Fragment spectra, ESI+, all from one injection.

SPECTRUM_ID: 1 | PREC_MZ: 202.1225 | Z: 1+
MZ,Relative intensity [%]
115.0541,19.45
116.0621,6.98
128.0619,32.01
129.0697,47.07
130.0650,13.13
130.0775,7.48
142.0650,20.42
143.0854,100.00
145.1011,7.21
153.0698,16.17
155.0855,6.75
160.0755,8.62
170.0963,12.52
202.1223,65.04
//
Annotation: Assigned ions: 143.0854 C11H11+, 142.0650 C10H8N+, 129.0697 C10H9+. Ion formula probably C13H16NO+. It comes off at 2.3 min.

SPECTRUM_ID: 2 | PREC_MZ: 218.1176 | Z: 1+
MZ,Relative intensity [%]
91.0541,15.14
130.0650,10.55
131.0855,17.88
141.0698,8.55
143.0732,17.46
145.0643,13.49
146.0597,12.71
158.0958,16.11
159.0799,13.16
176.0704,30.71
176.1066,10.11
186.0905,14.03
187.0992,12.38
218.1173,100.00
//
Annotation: Assigned ions: 176.0704 C10H10NO2+, 131.0855 C10H11+. Ion formula C13H16NO2+; adduct and structure open. It comes off at 2.3 min.

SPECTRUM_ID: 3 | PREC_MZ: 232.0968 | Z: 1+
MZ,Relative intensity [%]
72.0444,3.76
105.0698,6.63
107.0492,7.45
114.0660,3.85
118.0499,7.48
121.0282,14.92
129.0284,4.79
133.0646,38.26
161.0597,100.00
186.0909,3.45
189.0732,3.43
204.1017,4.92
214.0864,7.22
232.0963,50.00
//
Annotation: Fragments: 214.0864 C13H12NO2+, 161.0597 C10H9O2+, 133.0646 C9H9O+, 121.0282 C7H5O2+, 118.0499 C4H8NO3+, 107.0492 C7H7O+. Ion formula C13H14NO3+; adduct and structure open. It comes off at 2.3 min.

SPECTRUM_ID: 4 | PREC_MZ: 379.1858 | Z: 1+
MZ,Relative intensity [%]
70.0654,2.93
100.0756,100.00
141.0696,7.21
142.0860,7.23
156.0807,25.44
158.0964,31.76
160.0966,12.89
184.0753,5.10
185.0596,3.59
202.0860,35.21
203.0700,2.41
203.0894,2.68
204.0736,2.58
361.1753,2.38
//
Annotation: Assigned ions: 202.0860 C12H12NO2+, 160.0966 C7H14NO3+, 158.0964 C11H12N+, 156.0807 C11H10N+, 142.0860 C7H12NO2+, 100.0756 C5H10NO+. Ion formula probably C19H27N2O6+. It comes off at 2.4 min.

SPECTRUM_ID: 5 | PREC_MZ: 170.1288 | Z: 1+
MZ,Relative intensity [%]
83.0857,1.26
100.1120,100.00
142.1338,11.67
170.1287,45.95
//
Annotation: Ion C8H16N3O+, likely [M+H]+ of C8H15N3O; structure open. It comes off at 2.5 min.
Structure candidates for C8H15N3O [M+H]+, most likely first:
  2-amino-4-pentyl-1,4-dihydroimidazol-5-one, CCCCCC1N=C(N)NC1=O: 49%
  2-amino-4-methyl-4-(2-methylpropyl)-1H-imidazol-5-one, CC(C)CC1(C)N=C(N)NC1=O: 4%
  something else: 47%

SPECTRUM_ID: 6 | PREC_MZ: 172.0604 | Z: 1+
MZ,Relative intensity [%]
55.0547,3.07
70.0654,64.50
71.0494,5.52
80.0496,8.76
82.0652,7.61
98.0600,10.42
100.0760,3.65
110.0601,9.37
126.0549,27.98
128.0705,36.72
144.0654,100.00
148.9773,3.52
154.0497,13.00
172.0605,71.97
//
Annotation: Assigned ions: 154.0497 C7H8NO3+, 144.0654 C6H10NO3+, 128.0705 C6H10NO2+, 126.0549 C6H8NO2+, 98.0600 C5H8NO+, 70.0654 C4H8N+. Ion formula C7H10NO4+; adduct and structure open. It comes off at 2.5 min.

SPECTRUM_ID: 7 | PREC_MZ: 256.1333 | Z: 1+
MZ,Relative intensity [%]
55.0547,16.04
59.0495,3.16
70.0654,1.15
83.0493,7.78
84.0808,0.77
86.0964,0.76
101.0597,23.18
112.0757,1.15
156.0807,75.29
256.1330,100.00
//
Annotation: Main product ions: 156.0807 C11H10N+, 101.0597 C5H9O2+, 55.0547 C4H7+. Ion C16H18NO2+, likely [M]+ of C16H18NO2; structure open. Likely class: Pyridines and derivatives. It comes off at 2.5 min.
Structure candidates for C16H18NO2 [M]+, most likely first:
  O=C(O)CCCC[n+]1ccc(-c2ccccc2)cc1 (in silico): 18%
  O=C(O)CCCC[n+]1cccc(-c2ccccc2)c1 (in silico): 3%
  something else: 79%

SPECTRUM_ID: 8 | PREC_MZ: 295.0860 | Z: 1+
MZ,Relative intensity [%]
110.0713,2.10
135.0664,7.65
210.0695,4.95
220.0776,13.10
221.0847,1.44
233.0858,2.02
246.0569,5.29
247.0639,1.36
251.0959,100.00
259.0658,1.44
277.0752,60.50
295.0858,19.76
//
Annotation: Main product ions: 277.0752 C12H13N4O2S+, 251.0959 C11H15N4OS+, 135.0664 C6H7N4+. Ion C12H15N4O3S+, likely [M+H]+ of C12H14N4O3S; structure open. It comes off at 2.5 min.

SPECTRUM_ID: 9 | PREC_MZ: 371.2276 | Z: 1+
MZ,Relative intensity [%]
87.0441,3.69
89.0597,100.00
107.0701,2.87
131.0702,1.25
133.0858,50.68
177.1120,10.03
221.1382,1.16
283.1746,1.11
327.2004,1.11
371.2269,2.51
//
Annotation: Assigned ions: 133.0858 C6H13O3+, 89.0597 C4H9O2+. Ion formula C16H35O9+; adduct and structure open. Likely class: Organooxygen compounds. It comes off at 2.5 min.

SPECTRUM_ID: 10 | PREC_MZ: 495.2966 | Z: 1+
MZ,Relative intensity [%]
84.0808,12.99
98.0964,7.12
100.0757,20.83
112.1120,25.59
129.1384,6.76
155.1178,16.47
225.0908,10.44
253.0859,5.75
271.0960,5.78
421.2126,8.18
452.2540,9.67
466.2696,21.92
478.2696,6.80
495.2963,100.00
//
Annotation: Peaks explained: 466.2696 C27H36N3O4+, 155.1178 C8H15N2O+, 112.1120 C7H14N+, 100.0757 C5H10NO+. Ion C28H39N4O4+, likely [M+H]+ of C28H38N4O4; structure open. Likely class: Macrolactams. It comes off at 2.5 min.
Structure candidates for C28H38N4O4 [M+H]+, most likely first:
  O=C1CC2NCCCNCCCCN(CCCN1)C(=O)CCc1ccc(O)c(c1)Oc1ccc2cc1 (in silico): 18%
  something else: 82%

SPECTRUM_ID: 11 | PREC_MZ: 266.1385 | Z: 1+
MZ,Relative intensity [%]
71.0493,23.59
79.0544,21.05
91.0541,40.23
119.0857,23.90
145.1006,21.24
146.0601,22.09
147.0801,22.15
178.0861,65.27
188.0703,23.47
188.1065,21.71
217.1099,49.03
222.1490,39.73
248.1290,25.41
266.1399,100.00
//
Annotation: Peaks explained: 222.1490 C13H20NO2+, 178.0861 C10H12NO2+, 91.0541 C7H7+. Ion formula C14H20NO4+; adduct and structure open. It comes off at 2.5 min.

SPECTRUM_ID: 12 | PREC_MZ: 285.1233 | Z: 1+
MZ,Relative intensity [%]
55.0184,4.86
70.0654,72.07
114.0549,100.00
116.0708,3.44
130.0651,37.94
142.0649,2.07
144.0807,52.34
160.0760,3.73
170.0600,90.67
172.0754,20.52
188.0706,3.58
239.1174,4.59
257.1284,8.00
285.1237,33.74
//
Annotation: Main product ions: 170.0600 C11H8NO+, 144.0807 C10H10N+, 114.0549 C5H8NO2+, 70.0654 C4H8N+. Ion formula C16H17N2O3+; adduct and structure open. Likely class: Carboxylic acids and derivatives. It comes off at 2.6 min.

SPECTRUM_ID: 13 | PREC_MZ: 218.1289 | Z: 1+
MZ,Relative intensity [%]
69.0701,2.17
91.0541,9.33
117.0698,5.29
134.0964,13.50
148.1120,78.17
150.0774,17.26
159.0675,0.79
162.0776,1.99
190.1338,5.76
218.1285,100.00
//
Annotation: Fragment formulas: 148.1120 C10H14N+, 134.0964 C9H12N+, 91.0541 C7H7+. Ion C12H16N3O+, likely [M+H]+ of C12H15N3O; structure open. It comes off at 2.6 min.

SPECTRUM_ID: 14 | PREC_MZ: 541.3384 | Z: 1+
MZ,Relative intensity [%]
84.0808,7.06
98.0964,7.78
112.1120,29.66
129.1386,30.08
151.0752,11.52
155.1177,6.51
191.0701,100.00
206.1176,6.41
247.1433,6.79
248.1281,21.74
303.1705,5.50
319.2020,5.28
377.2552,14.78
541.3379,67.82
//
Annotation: Main product ions: 248.1281 C14H18NO3+, 191.0701 C11H11O3+, 129.1386 C7H17N2+, 112.1120 C7H14N+. Ion C30H45N4O5+, likely [M+H]+ of C30H44N4O5; structure open. It comes off at 2.6 min.

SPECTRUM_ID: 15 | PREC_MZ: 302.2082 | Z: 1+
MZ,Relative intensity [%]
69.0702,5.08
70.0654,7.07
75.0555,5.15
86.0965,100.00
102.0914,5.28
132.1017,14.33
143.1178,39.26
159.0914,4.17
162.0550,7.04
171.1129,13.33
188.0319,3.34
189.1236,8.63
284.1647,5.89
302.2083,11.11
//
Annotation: Assigned ions: 189.1236 C8H17N2O3+, 143.1178 C7H15N2O+, 132.1017 C6H14NO2+, 86.0965 C5H12N+, 70.0654 C4H8N+, 69.0702 C5H9+. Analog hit: Leucylvaline | CC(C)CC(N)C(=O)NC(C(=O)O)C(C)C | [M+H]+ | delta +71.0371 | +C3H5NO. Likely C14H27N3O4, observed as [M+H]+. The link is tentative. It comes off at 2.7 min.

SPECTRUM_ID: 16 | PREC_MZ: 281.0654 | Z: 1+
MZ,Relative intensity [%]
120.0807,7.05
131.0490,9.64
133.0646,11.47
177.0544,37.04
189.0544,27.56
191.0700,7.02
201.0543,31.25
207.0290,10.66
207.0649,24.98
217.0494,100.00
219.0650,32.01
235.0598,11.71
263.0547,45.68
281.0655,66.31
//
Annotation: Fragment formulas: 263.0547 C13H11O6+, 217.0494 C12H9O4+. Ion C13H13O7+, likely [M+H]+ of C13H12O7; structure open. It comes off at 2.7 min.

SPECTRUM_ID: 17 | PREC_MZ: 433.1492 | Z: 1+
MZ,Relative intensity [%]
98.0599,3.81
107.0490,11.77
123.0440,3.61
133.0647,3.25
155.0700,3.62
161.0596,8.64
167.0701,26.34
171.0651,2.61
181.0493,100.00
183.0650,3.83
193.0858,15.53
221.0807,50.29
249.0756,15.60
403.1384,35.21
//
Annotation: Ion C22H25O9+, likely [M+H]+ of C22H24O9; structure open. It comes off at 2.8 min.
Structure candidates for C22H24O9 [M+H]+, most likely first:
  C=C(C(=O)c1cc(OC)c(O)c(OC)c1)C(CO)C(=O)c1cc(OC)c(O)c(OC)c1: 18%
  COc1cc(C2OC(=O)C3C(c4cc(OC)c(O)c(OC)c4)OCC23)cc(OC)c1O (in silico): 9%
  something else: 73%

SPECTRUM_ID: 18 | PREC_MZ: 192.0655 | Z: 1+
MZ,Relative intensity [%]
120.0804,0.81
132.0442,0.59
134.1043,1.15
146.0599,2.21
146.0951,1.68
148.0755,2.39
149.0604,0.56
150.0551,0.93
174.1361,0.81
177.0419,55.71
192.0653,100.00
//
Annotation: Ion C10H10NO3+, likely [M+H]+ of C10H9NO3; structure open. It comes off at 2.9 min.

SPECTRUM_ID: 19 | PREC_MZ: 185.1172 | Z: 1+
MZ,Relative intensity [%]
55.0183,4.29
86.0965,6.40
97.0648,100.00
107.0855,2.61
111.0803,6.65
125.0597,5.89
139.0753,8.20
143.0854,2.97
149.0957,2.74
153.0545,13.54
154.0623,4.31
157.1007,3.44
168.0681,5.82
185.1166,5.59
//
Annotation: Peaks explained: 139.0753 C8H11O2+, 125.0597 C7H9O2+, 111.0803 C7H11O+, 97.0648 C6H9O+, 55.0183 C3H3O+. Ion formula C10H17O3+; adduct and structure open. It comes off at 2.9 min.

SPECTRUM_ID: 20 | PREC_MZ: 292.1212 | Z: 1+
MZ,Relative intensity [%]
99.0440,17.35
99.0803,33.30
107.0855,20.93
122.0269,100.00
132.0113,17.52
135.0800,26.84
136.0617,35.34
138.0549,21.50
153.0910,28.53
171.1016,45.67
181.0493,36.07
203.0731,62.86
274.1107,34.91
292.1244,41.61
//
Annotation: Assigned ions: 203.0731 C9H15O3S+, 181.0493 C9H9O4+, 171.1016 C9H15O3+, 122.0269 C3H8NO2S+. Ion C12H22NO5S+, likely [M+H]+ of C12H21NO5S; structure open. Likely class: Carboxylic acids and derivatives. It comes off at 3.0 min.

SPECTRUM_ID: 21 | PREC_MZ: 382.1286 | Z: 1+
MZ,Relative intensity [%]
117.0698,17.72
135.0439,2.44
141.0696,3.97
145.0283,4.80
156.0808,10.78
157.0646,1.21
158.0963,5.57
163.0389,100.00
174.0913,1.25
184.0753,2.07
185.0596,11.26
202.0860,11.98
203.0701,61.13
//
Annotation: Assigned ions: 203.0701 C12H11O3+, 163.0389 C9H7O3+. Ion formula probably C21H20NO6+. It comes off at 3.0 min.

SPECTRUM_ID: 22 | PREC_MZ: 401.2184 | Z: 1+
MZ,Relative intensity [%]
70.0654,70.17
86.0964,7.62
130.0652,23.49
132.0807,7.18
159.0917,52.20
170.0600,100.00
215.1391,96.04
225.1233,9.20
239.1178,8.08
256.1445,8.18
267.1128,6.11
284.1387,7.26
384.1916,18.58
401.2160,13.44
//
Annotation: Peaks explained: 215.1391 C10H19N2O3+, 170.0600 C11H8NO+, 159.0917 C10H11N2+, 70.0654 C4H8N+. Ion formula C21H29N4O4+; adduct and structure open. Likely class: Carboxylic acids and derivatives. It comes off at 3.0 min.

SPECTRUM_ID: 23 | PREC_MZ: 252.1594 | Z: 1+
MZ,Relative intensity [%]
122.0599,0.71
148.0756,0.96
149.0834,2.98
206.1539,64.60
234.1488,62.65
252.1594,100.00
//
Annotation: Fragment formulas: 234.1488 C14H20NO2+, 206.1539 C13H20NO+. Ion C14H22NO3+, likely [M+H]+ of C14H21NO3; structure open. It comes off at 3.1 min.
Structure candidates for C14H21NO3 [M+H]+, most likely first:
  CC(C)CC(NCCc1ccc(O)cc1)C(=O)O: 10%
  8-(5-hydroxy-6-methyl-2-pyridinyl)octanoic acid, Cc1nc(CCCCCCCC(=O)O)ccc1O: 6%
  2-[(2-hydroxy-2-phenylethyl)amino]-4-methylpentanoic acid, CC(C)CC(NCC(O)c1ccccc1)C(=O)O: 5%
  something else: 79%

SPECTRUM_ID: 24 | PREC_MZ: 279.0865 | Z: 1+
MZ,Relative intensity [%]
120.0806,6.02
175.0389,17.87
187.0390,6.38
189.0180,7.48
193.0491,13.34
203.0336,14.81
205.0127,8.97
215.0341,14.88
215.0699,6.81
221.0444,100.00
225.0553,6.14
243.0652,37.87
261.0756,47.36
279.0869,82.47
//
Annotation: Assigned ions: 261.0756 C14H13O5+, 243.0652 C14H11O4+, 221.0444 C11H9O5+, 175.0389 C10H7O3+. Ion C14H15O6+, likely [M+H]+ of C14H14O6; structure open. It comes off at 3.1 min.
Structure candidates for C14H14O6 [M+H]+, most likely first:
  CC(C)(O)C1Oc2c(cc3ccc(=O)oc3c2O)C1O: 6%
  Citreoisocoumarin, CC(=O)CC(O)Cc1cc2cc(O)cc(O)c2c(=O)o1: 5%
  something else: 89%

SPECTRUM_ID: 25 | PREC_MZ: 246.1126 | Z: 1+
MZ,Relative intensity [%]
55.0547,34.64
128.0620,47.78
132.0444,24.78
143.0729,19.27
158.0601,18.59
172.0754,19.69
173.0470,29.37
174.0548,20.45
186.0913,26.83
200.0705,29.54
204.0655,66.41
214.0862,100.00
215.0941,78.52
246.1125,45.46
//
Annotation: Peaks explained: 214.0862 C13H12NO2+, 204.0655 C11H10NO3+. Ion formula probably C14H16NO3+. It comes off at 3.1 min.

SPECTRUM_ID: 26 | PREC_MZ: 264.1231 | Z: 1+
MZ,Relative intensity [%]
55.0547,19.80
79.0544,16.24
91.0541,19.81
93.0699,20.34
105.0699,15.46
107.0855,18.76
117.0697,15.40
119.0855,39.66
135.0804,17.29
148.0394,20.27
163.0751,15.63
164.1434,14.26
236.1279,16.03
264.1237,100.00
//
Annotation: Main product ions: 148.0394 C8H6NO2+, 119.0855 C9H11+, 107.0855 C8H11+, 93.0699 C7H9+, 91.0541 C7H7+, 55.0547 C4H7+. Ion formula C14H18NO4+; adduct and structure open. It comes off at 3.1 min.
Structure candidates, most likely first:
  CC=CC1C=CC(O)C2OC3(C)C(O)C12C(=O)N3OC as [M+H-H2O]+: 5%
  C=C1C2OC3CC(=O)CC2(C(=O)N1OC)C3C=CC as [M+H]+ (in silico): 5%
  C=C1C(O)C2(C(=O)N1OC)C(C=CC)C=CC(O)C2O as [M+H-H2O]+: 4%
  something else: 86%

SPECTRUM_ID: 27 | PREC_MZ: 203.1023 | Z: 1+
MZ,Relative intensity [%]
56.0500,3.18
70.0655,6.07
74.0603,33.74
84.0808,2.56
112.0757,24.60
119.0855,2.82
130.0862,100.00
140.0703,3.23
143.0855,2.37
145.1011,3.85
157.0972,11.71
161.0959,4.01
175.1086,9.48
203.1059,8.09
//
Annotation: Peaks explained: 130.0862 C6H12NO2+, 74.0603 C3H8NO+. Ion C8H15N2O4+, likely [M+H]+ of C8H14N2O4; structure open. Likely class: Carboxylic acids and derivatives. It comes off at 3.1 min.

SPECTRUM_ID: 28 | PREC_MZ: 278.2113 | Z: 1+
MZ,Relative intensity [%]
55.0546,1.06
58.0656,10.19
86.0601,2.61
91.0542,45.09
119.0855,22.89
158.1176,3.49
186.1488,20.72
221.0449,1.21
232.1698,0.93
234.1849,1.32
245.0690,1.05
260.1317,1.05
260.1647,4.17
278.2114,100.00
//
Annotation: Assigned ions: 119.0855 C9H11+, 91.0542 C7H7+. Ion formula C17H28NO2+; adduct and structure open. It comes off at 3.2 min.
Structure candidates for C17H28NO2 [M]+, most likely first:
  C[N+](C)(CCCCCCCC(=O)O)Cc1ccccc1 (in silico): 17%
  something else: 83%

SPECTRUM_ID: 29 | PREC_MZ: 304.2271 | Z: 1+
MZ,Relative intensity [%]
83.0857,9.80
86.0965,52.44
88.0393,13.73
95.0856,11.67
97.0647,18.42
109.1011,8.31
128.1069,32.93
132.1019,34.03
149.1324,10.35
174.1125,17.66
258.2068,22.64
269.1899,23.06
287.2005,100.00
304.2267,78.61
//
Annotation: Assigned ions: 287.2005 C19H27O2+, 132.1019 C6H14NO2+, 86.0965 C5H12N+. Ion formula C19H30NO2+; adduct and structure open. It comes off at 3.2 min.

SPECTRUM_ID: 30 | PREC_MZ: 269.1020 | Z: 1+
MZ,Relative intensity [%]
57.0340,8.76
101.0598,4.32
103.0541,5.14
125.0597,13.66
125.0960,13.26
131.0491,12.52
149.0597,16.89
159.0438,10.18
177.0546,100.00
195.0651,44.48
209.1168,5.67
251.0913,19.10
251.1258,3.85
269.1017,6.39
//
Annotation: Fragment formulas: 251.0913 C13H15O5+, 195.0651 C10H11O4+, 177.0546 C10H9O3+, 149.0597 C9H9O2+, 125.0960 C8H13O+, 125.0597 C7H9O2+. Ion C13H17O6+, likely [M+H]+ of C13H16O6; structure open. It comes off at 3.2 min.

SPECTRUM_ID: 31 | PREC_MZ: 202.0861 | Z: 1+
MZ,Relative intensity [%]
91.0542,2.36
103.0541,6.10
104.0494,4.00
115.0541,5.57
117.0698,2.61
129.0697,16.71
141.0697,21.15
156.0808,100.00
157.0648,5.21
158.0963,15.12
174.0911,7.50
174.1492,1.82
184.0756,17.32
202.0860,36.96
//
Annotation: Peaks explained: 184.0756 C12H10NO+, 156.0808 C11H10N+, 141.0697 C11H9+. Ion C12H12NO2+, likely [M+H]+ of C12H11NO2; structure open. It comes off at 3.2 min.

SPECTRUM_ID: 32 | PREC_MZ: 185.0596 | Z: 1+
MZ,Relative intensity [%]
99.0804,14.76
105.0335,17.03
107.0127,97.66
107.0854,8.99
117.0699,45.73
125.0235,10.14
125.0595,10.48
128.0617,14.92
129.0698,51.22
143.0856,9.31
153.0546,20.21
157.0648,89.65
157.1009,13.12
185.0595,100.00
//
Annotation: Peaks explained: 157.0648 C11H9O+, 129.0698 C10H9+, 105.0335 C7H5O+. Ion formula C12H9O2+; adduct and structure open. It comes off at 3.2 min.

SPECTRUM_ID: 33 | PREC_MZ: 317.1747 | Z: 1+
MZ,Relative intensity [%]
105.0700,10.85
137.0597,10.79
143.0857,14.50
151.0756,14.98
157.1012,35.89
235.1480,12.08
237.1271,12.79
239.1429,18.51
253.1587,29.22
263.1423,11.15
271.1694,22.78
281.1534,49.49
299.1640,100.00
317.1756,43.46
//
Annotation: Assigned ions: 299.1640 C19H23O3+, 281.1534 C19H21O2+. Ion formula C19H25O4+; adduct and structure open. It comes off at 3.3 min.

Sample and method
Source given for the study: environmental samples
Mass spectrometer: Q Exactive
Method: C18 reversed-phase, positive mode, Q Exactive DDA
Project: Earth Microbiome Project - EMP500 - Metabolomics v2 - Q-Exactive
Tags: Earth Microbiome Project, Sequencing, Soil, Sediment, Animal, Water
